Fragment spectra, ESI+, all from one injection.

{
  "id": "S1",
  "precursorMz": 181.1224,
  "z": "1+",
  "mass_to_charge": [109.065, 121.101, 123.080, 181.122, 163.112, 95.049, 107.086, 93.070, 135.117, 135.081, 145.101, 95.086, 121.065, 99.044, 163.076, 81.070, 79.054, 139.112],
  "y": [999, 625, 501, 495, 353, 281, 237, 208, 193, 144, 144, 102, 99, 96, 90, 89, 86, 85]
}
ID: Ion formula C11H17O2+; adduct and structure open. (p = 1.00). Retention time: 5.7 min.

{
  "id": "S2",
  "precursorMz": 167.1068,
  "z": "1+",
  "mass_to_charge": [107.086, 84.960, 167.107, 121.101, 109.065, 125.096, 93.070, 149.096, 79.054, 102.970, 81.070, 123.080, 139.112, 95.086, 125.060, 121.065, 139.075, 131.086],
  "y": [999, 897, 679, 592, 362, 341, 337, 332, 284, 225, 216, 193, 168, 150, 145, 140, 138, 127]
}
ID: Fragments: 149.096 C10H13O+, 125.096 C8H13O+, 109.065 C7H9O+, 107.086 C8H11+, 93.070 C7H9+, 79.054 C6H7+. Ion formula C10H15O2+; adduct and structure open. (p = 1.00). Retention time: 5.7 min.

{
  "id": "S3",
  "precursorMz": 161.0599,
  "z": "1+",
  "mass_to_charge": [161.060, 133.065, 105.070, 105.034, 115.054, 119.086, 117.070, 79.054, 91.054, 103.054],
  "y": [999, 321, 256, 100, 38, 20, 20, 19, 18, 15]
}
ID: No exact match. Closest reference: 6-Amino-2H-chromen-2-one, Nc1ccc2oc(=O)ccc2c1 ([M+H]+ 162.0550), shifted by -0.9952 (+CH -N). 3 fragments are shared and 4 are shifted. Ion C10H9O2+, neutral C10H8O2. The scaffold is a hypothesis. Retention time: 5.5 min.

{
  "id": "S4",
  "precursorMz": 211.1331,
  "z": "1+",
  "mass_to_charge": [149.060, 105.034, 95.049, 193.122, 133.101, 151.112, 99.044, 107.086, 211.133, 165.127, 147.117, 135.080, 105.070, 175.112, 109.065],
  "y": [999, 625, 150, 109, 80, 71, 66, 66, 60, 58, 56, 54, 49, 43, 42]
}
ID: Peaks explained: 149.060 C9H9O2+, 105.034 C7H5O+. Ion formula C12H19O3+; adduct and structure open. (p = 1.00). Retention time: 5.7 min.

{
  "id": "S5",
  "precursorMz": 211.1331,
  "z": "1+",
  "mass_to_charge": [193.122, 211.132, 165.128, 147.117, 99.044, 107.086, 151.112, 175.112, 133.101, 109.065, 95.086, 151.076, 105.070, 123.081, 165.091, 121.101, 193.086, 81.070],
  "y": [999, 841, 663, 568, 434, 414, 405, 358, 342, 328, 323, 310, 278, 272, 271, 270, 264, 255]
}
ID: Peaks explained: 193.122 C12H17O2+, 175.112 C12H15O+, 165.128 C11H17O+, 151.112 C10H15O+, 147.117 C11H15+, 107.086 C8H11+. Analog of Methyl jasmonate (CCC=CCC1C(=O)CCC1CC(=O)OC); mass difference -14.0157, -CH2. (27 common, 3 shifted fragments) So [M+H]+ of C12H18O3. The scaffold is a hypothesis. Retention time: 5.5 min.

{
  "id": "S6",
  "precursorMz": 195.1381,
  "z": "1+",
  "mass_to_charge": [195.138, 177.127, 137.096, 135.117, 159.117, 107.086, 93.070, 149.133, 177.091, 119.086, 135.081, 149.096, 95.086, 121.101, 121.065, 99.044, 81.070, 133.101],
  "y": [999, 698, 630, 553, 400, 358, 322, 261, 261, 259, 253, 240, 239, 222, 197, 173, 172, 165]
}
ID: Fragments: 177.127 C12H17O+, 137.096 C9H13O+, 135.117 C10H15+. Ion formula C12H19O2+; adduct and structure open. (p = 1.00). Retention time: 5.7 min.

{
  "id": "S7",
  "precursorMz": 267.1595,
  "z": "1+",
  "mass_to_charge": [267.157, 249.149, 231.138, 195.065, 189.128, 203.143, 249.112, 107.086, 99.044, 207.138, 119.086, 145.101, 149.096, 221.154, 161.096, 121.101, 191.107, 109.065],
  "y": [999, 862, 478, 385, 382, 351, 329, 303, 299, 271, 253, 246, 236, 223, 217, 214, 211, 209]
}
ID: Peaks explained: 249.149 C15H21O3+, 231.138 C15H19O2+, 189.128 C13H17O+. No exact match. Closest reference: artemisinin, CC1CCC2C(C)C(=O)OC3OC4(C)CCC1C32OO4 ([M+H-H2O]+ 265.1434), shifted by +2.0157 (+H2). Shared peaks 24, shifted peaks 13. Ion formula C15H23O4+. The formula is firmer than the structure. Retention time: 5.8 min.

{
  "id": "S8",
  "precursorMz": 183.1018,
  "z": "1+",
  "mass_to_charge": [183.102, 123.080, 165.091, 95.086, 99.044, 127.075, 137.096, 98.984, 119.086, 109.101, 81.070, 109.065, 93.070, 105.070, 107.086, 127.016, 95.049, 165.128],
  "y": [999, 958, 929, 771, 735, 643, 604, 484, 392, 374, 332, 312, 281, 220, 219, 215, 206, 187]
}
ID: Fragments: 165.091 C10H13O2+, 95.086 C7H11+. Ion formula C10H15O3+; adduct and structure open. (p = 1.00). Retention time: 5.4 min.

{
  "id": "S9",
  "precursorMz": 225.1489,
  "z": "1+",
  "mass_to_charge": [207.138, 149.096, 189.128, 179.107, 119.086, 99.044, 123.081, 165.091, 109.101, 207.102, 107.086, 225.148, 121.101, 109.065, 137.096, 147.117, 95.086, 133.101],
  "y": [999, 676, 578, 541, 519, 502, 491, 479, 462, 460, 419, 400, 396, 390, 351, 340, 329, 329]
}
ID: Peaks explained: 207.138 C13H19O2+, 149.096 C10H13O+. C13H21O3+; most likely C13H20O3 as [M+H]+. No structure assigned. (p = 0.88). Retention time: 5.4 min.

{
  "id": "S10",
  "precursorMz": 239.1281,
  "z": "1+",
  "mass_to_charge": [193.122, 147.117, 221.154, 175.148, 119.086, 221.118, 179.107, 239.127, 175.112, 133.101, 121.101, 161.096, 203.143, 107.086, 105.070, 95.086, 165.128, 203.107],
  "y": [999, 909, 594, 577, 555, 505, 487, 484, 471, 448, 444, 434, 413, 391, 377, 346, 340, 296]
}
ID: Fragments: 193.122 C12H17O2+, 147.117 C11H15+, 119.086 C9H11+. Ion formula C13H19O4+; adduct and structure open. (p = 0.96). Retention time: 5.7 min.

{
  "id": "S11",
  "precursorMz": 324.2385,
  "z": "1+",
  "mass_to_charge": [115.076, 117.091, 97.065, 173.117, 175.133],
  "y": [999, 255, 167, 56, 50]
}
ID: Fragment formulas: 173.117 C9H17O3+, 117.091 C6H13O2+, 115.076 C6H11O2+, 97.065 C6H9O+. C15H34NO6+; most likely C15H30O6 as [M+NH4]+. No structure assigned. (p = 0.99). Retention time: 5.4 min.

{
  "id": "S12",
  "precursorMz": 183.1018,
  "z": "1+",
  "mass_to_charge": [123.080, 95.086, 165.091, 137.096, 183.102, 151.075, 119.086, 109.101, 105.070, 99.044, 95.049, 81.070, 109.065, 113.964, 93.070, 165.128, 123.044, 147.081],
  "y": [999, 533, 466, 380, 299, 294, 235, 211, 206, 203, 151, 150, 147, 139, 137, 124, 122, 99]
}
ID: Assigned ions: 165.091 C10H13O2+, 95.086 C7H11+. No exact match. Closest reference: a known compound, COc1ccc(OC)c(CCN)c1 ([M+H]+ 182.1176), shifted by +0.9840 (+O -HN). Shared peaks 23, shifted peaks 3. So [M+H]+ of C10H14O3. The link is tentative. Retention time: 5.6 min.

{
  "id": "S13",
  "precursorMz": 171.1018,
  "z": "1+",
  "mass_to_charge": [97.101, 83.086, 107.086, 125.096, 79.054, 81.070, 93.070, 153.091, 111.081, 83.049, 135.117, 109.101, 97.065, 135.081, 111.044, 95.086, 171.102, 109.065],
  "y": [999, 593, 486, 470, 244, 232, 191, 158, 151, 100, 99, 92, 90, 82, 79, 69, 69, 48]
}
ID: Peaks explained: 107.086 C8H11+, 97.101 C7H13+, 83.086 C6H11+. Ion formula C9H15O3+; adduct and structure open. (p = 1.00). Retention time: 5.3 min.

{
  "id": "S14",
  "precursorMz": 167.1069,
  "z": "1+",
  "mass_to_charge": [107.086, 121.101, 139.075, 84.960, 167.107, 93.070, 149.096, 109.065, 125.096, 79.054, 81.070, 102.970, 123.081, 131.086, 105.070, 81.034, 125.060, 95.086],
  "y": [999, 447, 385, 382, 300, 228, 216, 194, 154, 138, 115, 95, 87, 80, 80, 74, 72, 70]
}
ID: Assigned ions: 149.096 C10H13O+, 139.075 C8H11O2+, 125.096 C8H13O+, 109.065 C7H9O+, 107.086 C8H11+, 93.070 C7H9+. Ion formula C10H15O2+; adduct and structure open. (p = 1.00). Retention time: 5.4 min.

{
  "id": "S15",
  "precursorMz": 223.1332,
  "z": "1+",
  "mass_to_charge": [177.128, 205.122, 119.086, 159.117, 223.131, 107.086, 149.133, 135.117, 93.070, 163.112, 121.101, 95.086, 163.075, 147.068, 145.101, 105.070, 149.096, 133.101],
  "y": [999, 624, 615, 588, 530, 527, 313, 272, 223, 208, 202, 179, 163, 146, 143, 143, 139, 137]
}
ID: Main product ions: 205.122 C13H17O2+, 177.128 C12H17O+, 159.117 C12H15+, 149.133 C11H17+, 119.086 C9H11+, 107.086 C8H11+. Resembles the [M+H]+ spectrum of Terrecyclic Acid (C=C1C(=O)CC2C3CCC(C(=O)O)C12CC3(C)C, m/z 249.1485); the precursor differs by -C2H2. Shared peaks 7, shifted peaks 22. Likely C13H18O3, observed as [M+H]+. Suggests C2H2 fewer. The scaffold is a hypothesis. Retention time: 5.8 min.

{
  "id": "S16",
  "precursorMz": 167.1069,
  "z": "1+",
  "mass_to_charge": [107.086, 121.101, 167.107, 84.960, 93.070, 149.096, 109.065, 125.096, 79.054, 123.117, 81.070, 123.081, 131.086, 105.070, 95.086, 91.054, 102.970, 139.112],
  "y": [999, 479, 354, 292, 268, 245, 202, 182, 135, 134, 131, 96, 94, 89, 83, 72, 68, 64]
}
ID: Peaks explained: 107.086 C8H11+, 93.070 C7H9+. Ion formula C10H15O2+; adduct and structure open. (p = 1.00). Retention time: 5.3 min.

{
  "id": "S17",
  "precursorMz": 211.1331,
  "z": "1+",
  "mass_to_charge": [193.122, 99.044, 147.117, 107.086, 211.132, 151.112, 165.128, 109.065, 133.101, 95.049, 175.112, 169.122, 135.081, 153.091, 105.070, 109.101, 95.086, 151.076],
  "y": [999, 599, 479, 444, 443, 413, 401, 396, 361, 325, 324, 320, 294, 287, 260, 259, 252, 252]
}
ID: Peaks explained: 193.122 C12H17O2+, 99.044 C5H7O2+. Ion formula C12H19O3+; adduct and structure open. (p = 1.00). Retention time: 5.6 min.

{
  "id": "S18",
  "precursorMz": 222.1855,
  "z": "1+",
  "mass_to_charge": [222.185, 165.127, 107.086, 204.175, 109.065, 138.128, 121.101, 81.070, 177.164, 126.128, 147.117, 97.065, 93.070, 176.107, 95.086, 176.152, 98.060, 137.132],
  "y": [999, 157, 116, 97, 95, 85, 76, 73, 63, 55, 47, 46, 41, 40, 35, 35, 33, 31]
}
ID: Assigned ions: 204.175 C14H22N+, 165.127 C11H17O+, 109.065 C7H9O+, 107.086 C8H11+. C14H24NO+; most likely C14H23NO as [M+H]+. No structure assigned. (p = 0.75). Retention time: 5.6 min.

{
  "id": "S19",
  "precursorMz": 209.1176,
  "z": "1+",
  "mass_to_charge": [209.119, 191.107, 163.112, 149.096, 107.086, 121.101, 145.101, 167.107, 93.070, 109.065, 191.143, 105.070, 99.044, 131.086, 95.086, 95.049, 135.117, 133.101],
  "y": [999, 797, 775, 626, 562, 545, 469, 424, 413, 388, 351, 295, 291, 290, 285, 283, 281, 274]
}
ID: Peaks explained: 191.107 C12H15O2+, 167.107 C10H15O2+, 163.112 C11H15O+, 149.096 C10H13O+, 145.101 C11H13+, 107.086 C8H11+. Ion formula C12H17O3+; adduct and structure open. (p = 0.99). Retention time: 5.4 min.

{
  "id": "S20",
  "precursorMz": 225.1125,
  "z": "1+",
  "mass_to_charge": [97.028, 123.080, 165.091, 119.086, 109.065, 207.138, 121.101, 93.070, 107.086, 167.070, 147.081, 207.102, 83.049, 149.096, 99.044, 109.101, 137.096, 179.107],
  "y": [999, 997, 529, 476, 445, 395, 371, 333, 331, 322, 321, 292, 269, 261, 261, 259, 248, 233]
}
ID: Fragment formulas: 165.091 C10H13O2+, 119.086 C9H11+, 109.065 C7H9O+, 107.086 C8H11+, 97.028 C5H5O2+, 93.070 C7H9+. Ion formula C12H17O4+; adduct and structure open. (p = 0.99). Retention time: 5.7 min.

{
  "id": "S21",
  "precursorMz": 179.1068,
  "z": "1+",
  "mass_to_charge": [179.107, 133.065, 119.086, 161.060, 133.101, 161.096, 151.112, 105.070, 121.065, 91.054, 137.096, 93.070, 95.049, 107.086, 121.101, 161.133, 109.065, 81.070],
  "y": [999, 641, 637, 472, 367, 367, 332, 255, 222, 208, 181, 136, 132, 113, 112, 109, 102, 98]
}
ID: Assigned ions: 161.096 C11H13O+, 133.065 C9H9O+, 119.086 C9H11+. Ion formula C11H15O2+; adduct and structure open. (p = 1.00). Retention time: 5.5 min.

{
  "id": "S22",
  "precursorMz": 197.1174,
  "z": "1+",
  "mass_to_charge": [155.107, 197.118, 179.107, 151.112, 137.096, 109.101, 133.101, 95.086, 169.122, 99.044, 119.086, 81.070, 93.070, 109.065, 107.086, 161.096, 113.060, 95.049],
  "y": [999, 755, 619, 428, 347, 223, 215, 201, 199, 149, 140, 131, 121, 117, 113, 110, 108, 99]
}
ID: Peaks explained: 179.107 C11H15O2+, 155.107 C9H15O2+, 151.112 C10H15O+, 137.096 C9H13O+, 109.101 C8H13+, 95.086 C7H11+. Ion formula C11H17O3+; adduct and structure open. (p = 1.00). Retention time: 5.5 min.

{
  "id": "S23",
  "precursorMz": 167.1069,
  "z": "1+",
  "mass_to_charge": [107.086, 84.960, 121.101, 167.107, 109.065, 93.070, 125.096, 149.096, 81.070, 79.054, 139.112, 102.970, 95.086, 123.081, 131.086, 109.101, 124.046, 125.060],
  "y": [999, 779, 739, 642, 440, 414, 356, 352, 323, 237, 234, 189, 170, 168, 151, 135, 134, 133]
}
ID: Fragment formulas: 109.065 C7H9O+, 107.086 C8H11+, 93.070 C7H9+. Ion formula C10H15O2+; adduct and structure open. (p = 1.00). Retention time: 5.8 min.

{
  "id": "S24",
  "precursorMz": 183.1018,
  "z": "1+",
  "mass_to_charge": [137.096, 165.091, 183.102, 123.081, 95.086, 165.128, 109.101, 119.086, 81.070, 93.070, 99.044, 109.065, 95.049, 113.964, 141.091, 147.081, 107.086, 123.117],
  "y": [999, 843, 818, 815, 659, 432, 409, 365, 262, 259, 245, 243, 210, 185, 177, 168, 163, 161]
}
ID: Main product ions: 165.091 C10H13O2+, 137.096 C9H13O+, 119.086 C9H11+, 109.101 C8H13+, 95.086 C7H11+, 81.070 C6H9+. C10H15O3+; most likely C10H14O3 as [M+H]+. No structure assigned. (p = 0.79). Retention time: 5.5 min.

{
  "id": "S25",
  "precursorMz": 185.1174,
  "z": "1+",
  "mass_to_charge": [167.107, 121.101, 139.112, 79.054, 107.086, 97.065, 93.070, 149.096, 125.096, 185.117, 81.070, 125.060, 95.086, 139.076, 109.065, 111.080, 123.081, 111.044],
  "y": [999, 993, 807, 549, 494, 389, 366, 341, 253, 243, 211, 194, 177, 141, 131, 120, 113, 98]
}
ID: Main product ions: 167.107 C10H15O2+, 139.112 C9H15O+, 107.086 C8H11+, 79.054 C6H7+. Ion formula C10H17O3+; adduct and structure open. (p = 0.99). Retention time: 5.6 min.

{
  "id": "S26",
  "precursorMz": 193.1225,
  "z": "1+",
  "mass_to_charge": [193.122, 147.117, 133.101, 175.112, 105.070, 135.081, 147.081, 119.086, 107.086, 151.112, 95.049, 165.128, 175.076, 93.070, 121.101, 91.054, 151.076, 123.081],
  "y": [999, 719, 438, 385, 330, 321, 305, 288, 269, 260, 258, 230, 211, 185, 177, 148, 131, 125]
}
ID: Main product ions: 175.112 C12H15O+, 147.117 C11H15+, 135.081 C9H11O+, 105.070 C8H9+. Ion formula C12H17O2+; adduct and structure open. (p = 0.99). Retention time: 5.7 min.

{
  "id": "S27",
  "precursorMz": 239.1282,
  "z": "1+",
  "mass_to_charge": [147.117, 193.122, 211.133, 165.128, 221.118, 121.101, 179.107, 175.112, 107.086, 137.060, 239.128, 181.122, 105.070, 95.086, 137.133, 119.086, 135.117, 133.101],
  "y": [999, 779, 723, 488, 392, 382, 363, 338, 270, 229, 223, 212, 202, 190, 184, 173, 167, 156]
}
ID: Main product ions: 211.133 C12H19O3+, 193.122 C12H17O2+, 147.117 C11H15+. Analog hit: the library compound | CC(C(=O)O)=C1CCC2(C)CCC(=O)C(C)C2C1=O | [M+H]+ | delta -26.0157 | -C2H2. 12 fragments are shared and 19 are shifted. Likely C13H18O4, observed as [M+H]+. The link is tentative. Retention time: 5.4 min.

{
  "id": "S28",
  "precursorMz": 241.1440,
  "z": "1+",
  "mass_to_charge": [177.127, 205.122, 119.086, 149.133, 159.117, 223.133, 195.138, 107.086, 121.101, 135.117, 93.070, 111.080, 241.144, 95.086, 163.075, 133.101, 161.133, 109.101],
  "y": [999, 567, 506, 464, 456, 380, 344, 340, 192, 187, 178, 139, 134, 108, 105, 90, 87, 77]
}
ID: Assigned ions: 205.122 C13H17O2+, 177.127 C12H17O+, 149.133 C11H17+, 119.086 C9H11+. Ion formula C13H21O4+; adduct and structure open. (p = 1.00). Retention time: 5.7 min.

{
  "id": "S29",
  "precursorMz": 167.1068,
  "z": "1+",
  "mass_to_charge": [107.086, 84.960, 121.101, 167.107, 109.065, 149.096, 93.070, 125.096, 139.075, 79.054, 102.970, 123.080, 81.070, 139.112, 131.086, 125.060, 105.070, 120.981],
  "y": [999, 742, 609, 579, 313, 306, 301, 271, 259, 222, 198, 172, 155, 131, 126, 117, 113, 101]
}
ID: Peaks explained: 149.096 C10H13O+, 139.075 C8H11O2+, 125.096 C8H13O+, 109.065 C7H9O+, 107.086 C8H11+, 93.070 C7H9+. Ion formula C10H15O2+; adduct and structure open. (p = 1.00). Retention time: 5.6 min.

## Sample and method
Source given for the study: environmental samples
Acquired on: Q Exactive
Material: aerosol filter extract
Study: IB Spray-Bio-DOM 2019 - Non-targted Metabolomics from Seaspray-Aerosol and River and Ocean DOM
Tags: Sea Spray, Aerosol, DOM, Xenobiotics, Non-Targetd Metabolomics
